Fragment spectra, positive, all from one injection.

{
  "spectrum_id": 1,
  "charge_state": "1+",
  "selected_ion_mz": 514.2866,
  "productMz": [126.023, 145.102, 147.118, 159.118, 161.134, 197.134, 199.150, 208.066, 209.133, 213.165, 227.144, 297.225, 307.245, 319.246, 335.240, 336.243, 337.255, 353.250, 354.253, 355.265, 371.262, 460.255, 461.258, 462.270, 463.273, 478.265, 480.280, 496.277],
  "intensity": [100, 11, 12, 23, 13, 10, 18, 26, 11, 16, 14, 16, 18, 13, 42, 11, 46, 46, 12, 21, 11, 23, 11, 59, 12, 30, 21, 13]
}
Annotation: Ion formula C26H44NO7S+; adduct and structure open. Class: Steroids and steroid derivatives. Eluted at 245 s.
Peak formulas, by exact mass: m/z 496.277 C26H42NO6S+ (H2O lost) | m/z 478.265 C26H40NO5S+ (2 H2O lost) | m/z 460.255 C26H38NO4S+ (3 H2O lost) | m/z 227.144 C16H19O+ | m/z 213.165 C16H21+ | m/z 209.133 C16H17+ | m/z 208.066 C7H14NO4S+ | m/z 199.150 C15H19+ | m/z 197.134 C15H17+ | m/z 161.134 C12H17+ | m/z 159.118 C12H15+ | m/z 147.118 C11H15+ | m/z 145.102 C11H13+ | m/z 126.023 C2H8NO3S+

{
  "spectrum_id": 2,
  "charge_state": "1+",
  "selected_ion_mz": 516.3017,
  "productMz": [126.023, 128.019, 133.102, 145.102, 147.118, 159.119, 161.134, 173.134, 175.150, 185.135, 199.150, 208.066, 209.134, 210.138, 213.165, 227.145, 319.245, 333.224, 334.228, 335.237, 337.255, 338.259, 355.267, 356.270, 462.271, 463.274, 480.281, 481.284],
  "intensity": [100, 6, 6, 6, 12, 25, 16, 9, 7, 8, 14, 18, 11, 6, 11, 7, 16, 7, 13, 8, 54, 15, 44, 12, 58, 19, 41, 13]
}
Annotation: Neutral formula C26H45NO7S ([M+H]+); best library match taurohyocholic acid, SMILES CC(CCC(=O)NCCS(=O)(=O)O)C1CCC2C3C(O)C(O)C4CC(O)CCC4(C)C3CCC12C. Belongs to Lipids and lipid-like molecules / Steroids and steroid derivatives. Eluted at 247 s.
Peak formulas, by exact mass: m/z 480.281 C26H42NO5S+ (2 H2O lost) | m/z 462.271 C26H40NO4S+ (3 H2O lost) | m/z 227.145 C16H19O+ | m/z 213.165 C16H21+ | m/z 209.134 C16H17+ | m/z 208.066 C7H14NO4S+ from *C(C)CCC(=O)NCCS(=O)(=O)O | m/z 199.150 C15H19+ | m/z 175.150 C13H19+ | m/z 173.134 C13H17+ | m/z 161.134 C12H17+ | m/z 159.119 C12H15+ | m/z 147.118 C11H15+ | m/z 145.102 C11H13+ | m/z 133.102 C10H13+ | m/z 126.023 C2H8NO3S+

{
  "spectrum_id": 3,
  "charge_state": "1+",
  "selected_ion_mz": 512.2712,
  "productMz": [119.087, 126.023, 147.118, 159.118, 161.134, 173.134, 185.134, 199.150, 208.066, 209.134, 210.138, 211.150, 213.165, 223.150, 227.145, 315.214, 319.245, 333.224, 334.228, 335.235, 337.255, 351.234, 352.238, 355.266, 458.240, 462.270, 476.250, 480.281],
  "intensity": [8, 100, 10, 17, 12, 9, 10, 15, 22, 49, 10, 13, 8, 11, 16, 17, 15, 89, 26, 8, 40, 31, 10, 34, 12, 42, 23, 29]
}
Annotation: Level 3: related to the [M+H-H2O]+ ion of taurohyocholic acid, CC(CCC(=O)NCCS(=O)(=O)O)C1CCC2C3C(O)C(O)C4CC(O)CCC4(C)C3CCC12C, with +O -H2 (+13.9793 Da). That gives C26H42NO7S+. The link is tentative. Eluted at 247 s.
Peak formulas, by exact mass: m/z 476.250 C26H38NO5S+ (2 H2O lost) | m/z 227.145 C16H19O+ | m/z 223.150 C17H19+ | m/z 213.165 C16H21+ | m/z 211.150 C16H19+ | m/z 209.134 C16H17+ | m/z 208.066 C7H14NO4S+ | m/z 199.150 C15H19+ | m/z 185.134 C14H17+ | m/z 173.134 C13H17+ | m/z 161.134 C12H17+ | m/z 159.118 C12H15+ | m/z 147.118 C11H15+ | m/z 126.023 C2H8NO3S+

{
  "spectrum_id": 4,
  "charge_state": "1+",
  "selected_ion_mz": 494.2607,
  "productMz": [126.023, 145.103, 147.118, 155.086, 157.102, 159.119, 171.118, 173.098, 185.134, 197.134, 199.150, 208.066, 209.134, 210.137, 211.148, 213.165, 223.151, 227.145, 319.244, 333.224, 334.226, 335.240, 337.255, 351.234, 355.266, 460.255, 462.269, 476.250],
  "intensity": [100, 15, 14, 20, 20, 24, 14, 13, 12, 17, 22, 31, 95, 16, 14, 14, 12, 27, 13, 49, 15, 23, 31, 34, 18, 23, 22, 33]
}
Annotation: Ion formula C26H40NO6S+; adduct and structure open. Class: Steroids and steroid derivatives. Eluted at 252 s.
Peak formulas, by exact mass: m/z 476.250 C26H38NO5S+ (H2O lost) | m/z 227.145 C16H19O+ | m/z 213.165 C16H21+ | m/z 211.148 C16H19+ | m/z 209.134 C16H17+ | m/z 208.066 C7H14NO4S+ | m/z 199.150 C15H19+ | m/z 197.134 C15H17+ | m/z 185.134 C14H17+ | m/z 173.098 C12H13O+ | m/z 171.118 C13H15+ | m/z 159.119 C12H15+ | m/z 157.102 C12H13+ | m/z 155.086 C12H11+ | m/z 147.118 C11H15+ | m/z 145.103 C11H13+ | m/z 126.023 C2H8NO3S+
Possible structures (probability): CC(CCC(=O)NCCS(=O)(=O)O)C1CCC2C3C(O)CC4=CC(=O)CCC4(C)C3CC(O)C12C as [M+H-H2O]+ (in silico) (12%) | CC(CCC(=O)NCCS(=O)(=O)O)C1CCC2C3C=CC4=CC(=O)CCC4(C)C3CC(O)C12C as [M+H]+ (in silico) (9%) | none of these (79%)

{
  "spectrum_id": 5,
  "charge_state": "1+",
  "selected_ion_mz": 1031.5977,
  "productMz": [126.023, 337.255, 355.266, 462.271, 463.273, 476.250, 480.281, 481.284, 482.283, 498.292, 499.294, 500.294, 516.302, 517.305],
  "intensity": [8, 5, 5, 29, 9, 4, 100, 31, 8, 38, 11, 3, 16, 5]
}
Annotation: Ion formula C52H91N2O14S2+; adduct and structure open. Class: Steroids and steroid derivatives. Eluted at 249 s.
Peak formulas, by exact mass: m/z 126.023 C2H8NO3S+

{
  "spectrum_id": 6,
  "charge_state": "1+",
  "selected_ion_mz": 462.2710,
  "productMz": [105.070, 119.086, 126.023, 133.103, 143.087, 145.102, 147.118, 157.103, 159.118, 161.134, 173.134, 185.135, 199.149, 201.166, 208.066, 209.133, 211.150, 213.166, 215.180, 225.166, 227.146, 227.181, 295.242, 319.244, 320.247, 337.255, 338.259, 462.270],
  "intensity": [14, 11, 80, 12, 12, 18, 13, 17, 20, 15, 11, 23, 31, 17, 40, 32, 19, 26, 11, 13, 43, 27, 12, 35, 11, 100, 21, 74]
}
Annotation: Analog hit: Taurodeoxycholic acid | CC(CCC(=O)NCCS(=O)(=O)O)C1CCC2C3CCC4CC(O)CCC4(C)C3CC(O)C12C | [M+H-2H2O]+ | delta -2.0157 | -H2. That gives C26H40NO4S+. The link is tentative. May be an in-source fragment of scan 4. Eluted at 256 s.
Peak formulas, by exact mass: m/z 462.270 C26H40NO4S+ (precursor) | m/z 227.181 C17H23+ | m/z 225.166 C17H21+ | m/z 215.180 C16H23+ | m/z 211.150 C16H19+ | m/z 209.133 C16H17+ | m/z 208.066 C7H14NO4S+ | m/z 199.149 C15H19+ | m/z 173.134 C13H17+ | m/z 161.134 C12H17+ | m/z 159.118 C12H15+ | m/z 157.103 C12H13+ | m/z 147.118 C11H15+ | m/z 145.102 C11H13+ | m/z 143.087 C11H11+ | m/z 133.103 C10H13+ | m/z 126.023 C2H8NO3S+ | m/z 119.086 C9H11+ | m/z 105.070 C8H9+

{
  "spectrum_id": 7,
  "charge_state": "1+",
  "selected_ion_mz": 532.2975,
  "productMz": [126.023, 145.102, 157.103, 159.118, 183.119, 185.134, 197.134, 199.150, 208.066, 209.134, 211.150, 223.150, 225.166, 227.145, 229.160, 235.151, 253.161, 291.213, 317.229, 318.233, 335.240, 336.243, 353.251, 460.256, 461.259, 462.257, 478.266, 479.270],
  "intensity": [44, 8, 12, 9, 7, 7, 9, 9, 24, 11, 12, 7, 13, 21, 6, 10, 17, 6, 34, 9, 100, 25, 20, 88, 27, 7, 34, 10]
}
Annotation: Likely formula C26H45NO8S ([M+H]+, ion C26H46NO8S+). Class: Steroids and steroid derivatives. Eluted at 214 s.
Peak formulas, by exact mass: m/z 478.266 C26H40NO5S+ (3 H2O lost) | m/z 462.257 C22H40NO7S+ (C4H6O lost) | m/z 460.256 C26H38NO4S+ (H8O4 lost) | m/z 229.160 C16H21O+ | m/z 227.145 C16H19O+ | m/z 223.150 C17H19+ | m/z 211.150 C16H19+ | m/z 209.134 C16H17+ | m/z 208.066 C7H14NO4S+ | m/z 199.150 C15H19+ | m/z 197.134 C15H17+ | m/z 185.134 C14H17+ | m/z 183.119 C14H15+ | m/z 159.118 C12H15+ | m/z 157.103 C12H13+ | m/z 145.102 C11H13+ | m/z 126.023 C2H8NO3S+
Possible structures for C26H45NO8S [M+H]+ (probability): CC(CCC(=O)NCCS(=O)(=O)O)C1CCC2(O)C3C(O)CC4CC(O)CC(O)C4(C)C3CCC12C (4%) | CC(CCC(=O)NCCS(=O)(=O)O)C1CCC2C3C(O)C(O)C4CC(O)CCC4(C)C3CC(O)C12C (in silico) (3%) | CC(CCC(=O)NCCS(=O)(=O)O)C1CCC2C3C(O)CC4CC(O)CC(O)C4(C)C3CC(O)C12C (in silico) (3%) | none of these (90%)

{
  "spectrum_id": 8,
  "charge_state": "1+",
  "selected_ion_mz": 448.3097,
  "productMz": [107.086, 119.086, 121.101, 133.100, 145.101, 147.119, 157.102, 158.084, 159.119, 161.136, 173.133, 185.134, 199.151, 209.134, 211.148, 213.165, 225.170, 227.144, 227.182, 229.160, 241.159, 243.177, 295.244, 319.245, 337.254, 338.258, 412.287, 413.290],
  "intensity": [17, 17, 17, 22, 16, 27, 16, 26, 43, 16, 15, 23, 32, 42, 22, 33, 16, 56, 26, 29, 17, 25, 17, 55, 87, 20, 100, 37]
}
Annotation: Ion formula C26H42NO5+; adduct and structure open. Class: Steroids and steroid derivatives. Eluted at 254 s.
Peak formulas, by exact mass: m/z 412.287 C26H38NO3+ (2 H2O lost) | m/z 337.254 C24H33O+ | m/z 319.245 C24H31+ | m/z 295.244 C22H31+ | m/z 243.177 C17H23O+ | m/z 241.159 C17H21O+ | m/z 229.160 C16H21O+ | m/z 227.182 C17H23+ | m/z 227.144 C16H19O+ | m/z 213.165 C16H21+ | m/z 211.148 C16H19+ | m/z 209.134 C16H17+ | m/z 199.151 C15H19+ | m/z 185.134 C14H17+ | m/z 173.133 C13H17+ | m/z 159.119 C12H15+ | m/z 157.102 C12H13+ | m/z 147.119 C11H15+ | m/z 145.101 C11H13+ | m/z 121.101 C9H13+ | m/z 119.086 C9H11+ | m/z 107.086 C8H11+

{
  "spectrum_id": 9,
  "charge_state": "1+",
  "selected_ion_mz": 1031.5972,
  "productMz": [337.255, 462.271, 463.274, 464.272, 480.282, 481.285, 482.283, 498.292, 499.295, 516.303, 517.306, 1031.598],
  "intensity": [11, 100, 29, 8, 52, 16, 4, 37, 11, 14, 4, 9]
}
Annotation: Ion formula C52H91N2O14S2+; adduct and structure open. Class: Steroids and steroid derivatives. Eluted at 257 s.

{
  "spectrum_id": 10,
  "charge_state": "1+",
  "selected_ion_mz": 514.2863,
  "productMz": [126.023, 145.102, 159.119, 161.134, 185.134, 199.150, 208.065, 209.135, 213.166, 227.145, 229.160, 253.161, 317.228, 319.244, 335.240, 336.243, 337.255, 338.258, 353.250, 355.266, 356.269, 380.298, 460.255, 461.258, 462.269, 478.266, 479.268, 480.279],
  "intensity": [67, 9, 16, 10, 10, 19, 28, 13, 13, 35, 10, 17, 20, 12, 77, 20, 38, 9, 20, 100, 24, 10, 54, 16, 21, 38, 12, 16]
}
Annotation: Likely formula C26H43NO7S ([M+H]+, ion C26H44NO7S+). Class: Steroids and steroid derivatives. Eluted at 251 s.
Peak formulas, by exact mass: m/z 478.266 C26H40NO5S+ (2 H2O lost) | m/z 460.255 C26H38NO4S+ (3 H2O lost) | m/z 380.298 C23H42NOS+ | m/z 229.160 C16H21O+ | m/z 227.145 C16H19O+ | m/z 213.166 C16H21+ | m/z 209.135 C16H17+ | m/z 208.065 C7H14NO4S+ | m/z 199.150 C15H19+ | m/z 185.134 C14H17+ | m/z 161.134 C12H17+ | m/z 159.119 C12H15+ | m/z 145.102 C11H13+ | m/z 126.023 C2H8NO3S+
Possible structures for C26H43NO7S [M+H]+ (probability): 7-oxo-taurodeoxycholate, CC(CCC(=O)NCCS(=O)(=O)O)C1CCC2C3C(=O)CC4CC(O)CCC4(C)C3CC(O)C12C (9%) | CC(CCC(=O)NCCS(=O)(=O)O)C1CCC23C4C(CC(O)C12C)C1(C)CCC(O)CC1CC43O (3%) | none of these (88%)

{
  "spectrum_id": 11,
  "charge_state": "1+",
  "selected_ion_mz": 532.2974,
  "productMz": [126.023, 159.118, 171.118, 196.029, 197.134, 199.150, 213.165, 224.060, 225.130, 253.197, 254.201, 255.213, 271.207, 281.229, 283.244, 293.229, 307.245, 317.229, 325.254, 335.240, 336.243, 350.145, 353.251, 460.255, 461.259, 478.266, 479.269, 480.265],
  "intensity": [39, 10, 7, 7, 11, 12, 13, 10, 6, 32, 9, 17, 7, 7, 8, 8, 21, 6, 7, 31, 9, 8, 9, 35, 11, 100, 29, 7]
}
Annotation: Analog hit: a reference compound | CC(CCC(O)C(C)C(=O)NCCS(=O)(=O)O)C1CCC2C3C(O)CC4CC(O)CCC4(C)C3CC(O)C12C | [M+H]+ | delta -42.0470 | -C3H6. That gives C26H45NO8S ([M+H]+). The link is tentative. Eluted at 244 s.
Peak formulas, by exact mass: m/z 480.265 C22H42NO8S+ (C4H4 lost) | m/z 478.266 C26H40NO5S+ (3 H2O lost) | m/z 460.255 C26H38NO4S+ (H8O4 lost) | m/z 213.165 C16H21+ | m/z 199.150 C15H19+ | m/z 197.134 C15H17+ | m/z 171.118 C13H15+ | m/z 159.118 C12H15+ | m/z 126.023 C2H8NO3S+

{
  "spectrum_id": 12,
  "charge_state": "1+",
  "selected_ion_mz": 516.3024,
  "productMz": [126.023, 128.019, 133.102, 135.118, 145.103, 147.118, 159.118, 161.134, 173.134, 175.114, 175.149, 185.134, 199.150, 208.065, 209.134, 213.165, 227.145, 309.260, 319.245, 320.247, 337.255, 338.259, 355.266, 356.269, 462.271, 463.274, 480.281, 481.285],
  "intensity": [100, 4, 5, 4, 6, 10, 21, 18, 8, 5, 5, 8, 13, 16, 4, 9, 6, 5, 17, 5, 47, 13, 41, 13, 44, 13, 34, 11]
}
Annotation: [M+H]+, C26H45NO7S, CC(CCC(=O)NCCS(=O)(=O)O)C1CCC2C3C(O)C(O)C4CC(O)CCC4(C)C3CCC12C, taurohyocholic acid [level 2]. Compound class: Steroids and steroid derivatives. Eluted at 250 s.
Peak formulas, by exact mass: m/z 480.281 C26H42NO5S+ (2 H2O lost) | m/z 462.271 C26H40NO4S+ (3 H2O lost) | m/z 213.165 C16H21+ | m/z 209.134 C16H17+ | m/z 208.065 C7H14NO4S+ from *C(C)CCC(=O)NCCS(=O)(=O)O | m/z 199.150 C15H19+ | m/z 185.134 C14H17+ | m/z 175.149 C13H19+ | m/z 175.114 C12H15O+ | m/z 173.134 C13H17+ | m/z 161.134 C12H17+ | m/z 159.118 C12H15+ | m/z 147.118 C11H15+ | m/z 145.103 C11H13+ | m/z 135.118 C10H15+ | m/z 133.102 C10H13+ | m/z 126.023 C2H8NO3S+

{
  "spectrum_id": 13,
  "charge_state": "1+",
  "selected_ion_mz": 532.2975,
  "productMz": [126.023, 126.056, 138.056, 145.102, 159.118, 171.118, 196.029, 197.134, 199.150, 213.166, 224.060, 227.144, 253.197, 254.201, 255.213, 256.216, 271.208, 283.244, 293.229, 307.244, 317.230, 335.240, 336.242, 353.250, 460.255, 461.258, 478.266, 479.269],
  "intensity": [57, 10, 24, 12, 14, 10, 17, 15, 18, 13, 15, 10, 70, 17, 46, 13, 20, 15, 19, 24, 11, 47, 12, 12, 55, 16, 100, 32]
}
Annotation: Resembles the [M+H]+ spectrum of a known compound (CC(CCC(O)C(C)C(=O)NCCS(=O)(=O)O)C1CCC2C3C(O)CC4CC(O)CCC4(C)C3CC(O)C12C, m/z 574.3408); the precursor differs by -C3H6. That gives C26H45NO8S ([M+H]+). Treat the relationship as a lead only. Eluted at 245 s.
Peak formulas, by exact mass: m/z 478.266 C26H40NO5S+ (3 H2O lost) | m/z 460.255 C26H38NO4S+ (H8O4 lost) | m/z 213.166 C16H21+ | m/z 199.150 C15H19+ | m/z 197.134 C15H17+ | m/z 171.118 C13H15+ | m/z 159.118 C12H15+ | m/z 145.102 C11H13+ | m/z 126.023 C2H8NO3S+

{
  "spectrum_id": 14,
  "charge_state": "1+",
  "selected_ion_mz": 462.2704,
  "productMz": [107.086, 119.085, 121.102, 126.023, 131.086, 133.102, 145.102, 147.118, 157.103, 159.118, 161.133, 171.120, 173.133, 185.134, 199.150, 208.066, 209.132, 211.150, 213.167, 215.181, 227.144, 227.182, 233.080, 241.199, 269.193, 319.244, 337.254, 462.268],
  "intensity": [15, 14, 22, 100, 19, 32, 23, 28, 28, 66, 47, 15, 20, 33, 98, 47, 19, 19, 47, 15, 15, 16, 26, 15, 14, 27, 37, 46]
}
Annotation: Level 3: related to the [M+H-2H2O]+ ion of Taurodeoxycholic acid, CC(CCC(=O)NCCS(=O)(=O)O)C1CCC2C3CCC4CC(O)CCC4(C)C3CC(O)C12C, with -H2 (-2.0157 Da). Ion formula C26H40NO4S+. Treat the relationship as a lead only. Eluted at 237 s.
Peak formulas, by exact mass: m/z 462.268 C26H40NO4S+ (precursor) | m/z 337.254 C24H33O+ | m/z 319.244 C24H31+ | m/z 227.144 C16H19O+ | m/z 215.181 C16H23+ | m/z 211.150 C16H19+ | m/z 209.132 C16H17+ | m/z 208.066 C7H14NO4S+ | m/z 199.150 C15H19+ | m/z 185.134 C14H17+ | m/z 173.133 C13H17+ | m/z 171.120 C10H19S+ | m/z 161.133 C12H17+ | m/z 159.118 C12H15+ | m/z 157.103 C12H13+ | m/z 147.118 C11H15+ | m/z 145.102 C11H13+ | m/z 133.102 C10H13+ | m/z 131.086 C10H11+ | m/z 126.023 C2H8NO3S+ | m/z 121.102 C9H13+ | m/z 119.085 C9H11+ | m/z 107.086 C8H11+

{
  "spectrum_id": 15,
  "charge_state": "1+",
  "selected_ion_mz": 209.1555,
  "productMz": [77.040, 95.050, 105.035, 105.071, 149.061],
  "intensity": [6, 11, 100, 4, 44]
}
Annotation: Ion formula C13H21O2+; adduct and structure open. Eluted at 254 s.
Peak formulas, by exact mass: m/z 105.071 C8H9+ | m/z 105.035 C7H5O+ | m/z 95.050 C6H7O+ | m/z 77.040 C6H5+

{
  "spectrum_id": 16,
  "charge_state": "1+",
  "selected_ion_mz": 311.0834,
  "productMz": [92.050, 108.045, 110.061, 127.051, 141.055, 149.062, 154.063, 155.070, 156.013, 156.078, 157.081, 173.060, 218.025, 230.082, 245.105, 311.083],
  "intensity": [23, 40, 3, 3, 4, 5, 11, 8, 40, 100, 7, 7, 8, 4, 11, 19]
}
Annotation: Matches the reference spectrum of Sulfadimethoxine. Formula C12H14N4O4S, ion [M+H]+, structure COc1cc(NS(=O)(=O)c2ccc(N)cc2)nc(OC)n1. Ambiguous: Sulfadoxine (COc1ncnc(NS(=O)(=O)c2ccc(N)cc2)c1OC) fits too. Class: Benzene and substituted derivatives. Eluted at 232 s.
Peak formulas, by exact mass: m/z 311.083 C12H15N4O4S+ (precursor) | m/z 245.105 C12H13N4O2+ (H2O2S lost) | m/z 218.025 C6H8N3O4S+ (C6H7N lost) | m/z 156.078 C6H10N3O2+ | m/z 156.013 C6H6NO2S+ | m/z 154.063 C6H8N3O2+ | m/z 141.055 C7H9O3+ | m/z 127.051 C5H7N2O2+ | m/z 110.061 C6H8NO+ | m/z 108.045 C6H6NO+ | m/z 92.050 C6H6N+

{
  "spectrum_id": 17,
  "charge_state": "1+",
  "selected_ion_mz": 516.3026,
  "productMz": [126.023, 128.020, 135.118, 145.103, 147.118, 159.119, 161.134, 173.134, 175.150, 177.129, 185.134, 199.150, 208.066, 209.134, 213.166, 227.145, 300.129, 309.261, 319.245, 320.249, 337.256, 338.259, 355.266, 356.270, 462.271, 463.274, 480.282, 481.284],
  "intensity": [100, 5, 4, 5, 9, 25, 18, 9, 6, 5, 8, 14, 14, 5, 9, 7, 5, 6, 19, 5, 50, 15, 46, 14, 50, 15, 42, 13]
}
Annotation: Ion formula C26H46NO7S+; adduct and structure open. Class: Steroids and steroid derivatives. Eluted at 248 s.
Peak formulas, by exact mass: m/z 480.282 C26H42NO5S+ (2 H2O lost) | m/z 462.271 C26H40NO4S+ (3 H2O lost) | m/z 300.129 C14H22NO4S+ | m/z 213.166 C16H21+ | m/z 209.134 C16H17+ | m/z 208.066 C7H14NO4S+ | m/z 199.150 C15H19+ | m/z 185.134 C14H17+ | m/z 177.129 C12H17O+ | m/z 175.150 C13H19+ | m/z 173.134 C13H17+ | m/z 161.134 C12H17+ | m/z 159.119 C12H15+ | m/z 147.118 C11H15+ | m/z 145.103 C11H13+ | m/z 135.118 C10H15+ | m/z 128.020 CH6NO6+ | m/z 126.023 C2H8NO3S+

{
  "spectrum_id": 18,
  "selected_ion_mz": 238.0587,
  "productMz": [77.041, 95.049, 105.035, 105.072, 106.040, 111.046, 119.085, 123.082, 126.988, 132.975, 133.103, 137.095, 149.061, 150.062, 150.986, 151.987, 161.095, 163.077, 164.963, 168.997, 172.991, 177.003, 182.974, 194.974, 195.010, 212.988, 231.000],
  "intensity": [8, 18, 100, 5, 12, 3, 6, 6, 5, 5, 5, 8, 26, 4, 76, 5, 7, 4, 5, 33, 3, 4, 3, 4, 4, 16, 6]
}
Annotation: Unknown. Eluted at 224 s.

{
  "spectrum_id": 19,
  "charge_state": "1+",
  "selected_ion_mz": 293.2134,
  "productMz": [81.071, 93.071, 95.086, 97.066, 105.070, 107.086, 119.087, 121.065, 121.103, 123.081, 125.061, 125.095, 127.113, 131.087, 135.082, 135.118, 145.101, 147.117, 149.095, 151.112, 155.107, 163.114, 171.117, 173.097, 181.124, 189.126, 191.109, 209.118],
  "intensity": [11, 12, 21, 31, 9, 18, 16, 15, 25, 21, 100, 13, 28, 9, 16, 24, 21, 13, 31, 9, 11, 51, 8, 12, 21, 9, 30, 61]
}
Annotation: Ion formula C18H29O3+; adduct and structure open. Eluted at 260 s.
Peak formulas, by exact mass: m/z 209.118 C12H17O3+ (C6H12 lost) | m/z 191.109 C12H15O2+ | m/z 181.124 C11H17O2+ | m/z 163.114 C11H15O+ | m/z 155.107 C9H15O2+ | m/z 151.112 C10H15O+ | m/z 149.095 C10H13O+ | m/z 147.117 C11H15+ | m/z 145.101 C11H13+ | m/z 135.118 C10H15+ | m/z 135.082 C9H11O+ | m/z 131.087 C10H11+ | m/z 127.113 C8H15O+ | m/z 125.095 C8H13O+ | m/z 125.061 C7H9O2+ | m/z 123.081 C8H11O+ | m/z 121.103 C9H13+ | m/z 121.065 C8H9O+ | m/z 119.087 C9H11+ | m/z 107.086 C8H11+ | m/z 105.070 C8H9+ | m/z 97.066 C6H9O+ | m/z 95.086 C7H11+ | m/z 93.071 C7H9+ | m/z 81.071 C6H9+

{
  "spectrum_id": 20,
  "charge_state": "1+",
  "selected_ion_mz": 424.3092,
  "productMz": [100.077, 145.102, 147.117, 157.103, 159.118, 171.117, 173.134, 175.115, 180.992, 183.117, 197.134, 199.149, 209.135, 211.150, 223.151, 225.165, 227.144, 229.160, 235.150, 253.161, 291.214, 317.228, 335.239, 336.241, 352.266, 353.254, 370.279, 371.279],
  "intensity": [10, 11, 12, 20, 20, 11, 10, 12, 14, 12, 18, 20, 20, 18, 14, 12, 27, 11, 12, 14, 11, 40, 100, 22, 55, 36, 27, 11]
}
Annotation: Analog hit: 3alpha,6beta,7beta,12alpha-Tetrahydroxy-5beta-cholan-24-oic Acid | CC(CCC(=O)O)C1CCC2C3C(O)C(O)C4CC(O)CCC4(C)C3CC(O)C12C | [M+H]+ | delta -0.9840 | +HN -O. That gives C24H41NO5 ([M+H]+). The link is tentative. Eluted at 247 s.
Peak formulas, by exact mass: m/z 371.279 C21H39O5+ (C3H3N lost) | m/z 370.279 C24H36NO2+ (3 H2O lost) | m/z 352.266 C24H34NO+ (H8O4 lost) | m/z 335.239 C24H31O+ (H11NO4 lost) | m/z 229.160 C16H21O+ | m/z 227.144 C16H19O+ | m/z 225.165 C17H21+ | m/z 223.151 C17H19+ | m/z 211.150 C16H19+ | m/z 209.135 C16H17+ | m/z 199.149 C15H19+ | m/z 197.134 C15H17+ | m/z 183.117 C14H15+ | m/z 173.134 C13H17+ | m/z 171.117 C13H15+ | m/z 159.118 C12H15+ | m/z 157.103 C12H13+ | m/z 147.117 C11H15+ | m/z 145.102 C11H13+

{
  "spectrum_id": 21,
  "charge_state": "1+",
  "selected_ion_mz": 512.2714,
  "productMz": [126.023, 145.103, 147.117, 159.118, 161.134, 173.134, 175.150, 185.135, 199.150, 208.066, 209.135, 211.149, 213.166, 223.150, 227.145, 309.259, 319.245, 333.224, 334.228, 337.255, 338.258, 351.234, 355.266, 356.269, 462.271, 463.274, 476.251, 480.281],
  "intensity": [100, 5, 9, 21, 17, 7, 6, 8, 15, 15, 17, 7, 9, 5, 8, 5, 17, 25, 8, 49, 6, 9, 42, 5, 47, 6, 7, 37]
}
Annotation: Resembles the [M+H-H2O]+ spectrum of taurohyocholic acid (CC(CCC(=O)NCCS(=O)(=O)O)C1CCC2C3C(O)C(O)C4CC(O)CCC4(C)C3CCC12C, m/z 498.2884); the precursor differs by +O -H2. Ion formula C26H42NO7S+. Reads as CH2 oxidized to a carbonyl. The formula is firmer than the structure. Eluted at 248 s.
Peak formulas, by exact mass: m/z 476.251 C26H38NO5S+ (2 H2O lost) | m/z 309.259 C23H33+ | m/z 223.150 C17H19+ | m/z 213.166 C16H21+ | m/z 211.149 C16H19+ | m/z 208.066 C7H14NO4S+ | m/z 199.150 C15H19+ | m/z 185.135 C14H17+ | m/z 175.150 C13H19+ | m/z 173.134 C13H17+ | m/z 161.134 C12H17+ | m/z 159.118 C12H15+ | m/z 147.117 C11H15+ | m/z 145.103 C11H13+ | m/z 126.023 C2H8NO3S+

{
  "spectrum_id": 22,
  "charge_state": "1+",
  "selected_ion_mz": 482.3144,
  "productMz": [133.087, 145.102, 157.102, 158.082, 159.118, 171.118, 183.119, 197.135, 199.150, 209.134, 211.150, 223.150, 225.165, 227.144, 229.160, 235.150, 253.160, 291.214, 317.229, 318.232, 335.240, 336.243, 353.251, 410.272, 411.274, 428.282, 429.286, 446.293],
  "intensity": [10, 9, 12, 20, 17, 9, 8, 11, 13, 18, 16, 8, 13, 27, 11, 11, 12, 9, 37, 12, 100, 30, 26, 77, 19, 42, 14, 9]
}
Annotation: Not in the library, but it fragments like 3alpha,6beta,7beta,12alpha-Tetrahydroxy-5beta-cholan-24-oic Acid (CC(CCC(=O)O)C1CCC2C3C(O)C(O)C4CC(O)CCC4(C)C3CC(O)C12C) offset by +57.0215 = +C2H3NO. Formula C26H43NO7, [M+H]+. Treat the relationship as a lead only. Eluted at 232 s.
Peak formulas, by exact mass: m/z 428.282 C26H38NO4+ (3 H2O lost) | m/z 410.272 C26H36NO3+ (H8O4 lost) | m/z 353.251 C24H33O2+ | m/z 335.240 C24H31O+ | m/z 317.229 C24H29+ | m/z 253.160 C18H21O+ | m/z 235.150 C18H19+ | m/z 229.160 C16H21O+ | m/z 227.144 C16H19O+ | m/z 225.165 C17H21+ | m/z 223.150 C17H19+ | m/z 211.150 C16H19+ | m/z 209.134 C16H17+ | m/z 199.150 C15H19+ | m/z 197.135 C15H17+ | m/z 183.119 C14H15+ | m/z 171.118 C13H15+ | m/z 159.118 C12H15+ | m/z 157.102 C12H13+ | m/z 145.102 C11H13+

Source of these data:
Organism or sample type: Homo sapiens
Acquired on: maXis
Study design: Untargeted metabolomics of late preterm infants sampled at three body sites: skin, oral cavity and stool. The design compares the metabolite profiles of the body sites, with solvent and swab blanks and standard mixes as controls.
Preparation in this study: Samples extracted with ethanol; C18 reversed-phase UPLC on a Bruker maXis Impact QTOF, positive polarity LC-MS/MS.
Method: C18 RP-UPLC maXis Impact positive mode
Material: feces
Clinical group: healthy late preterm infant
Keywords: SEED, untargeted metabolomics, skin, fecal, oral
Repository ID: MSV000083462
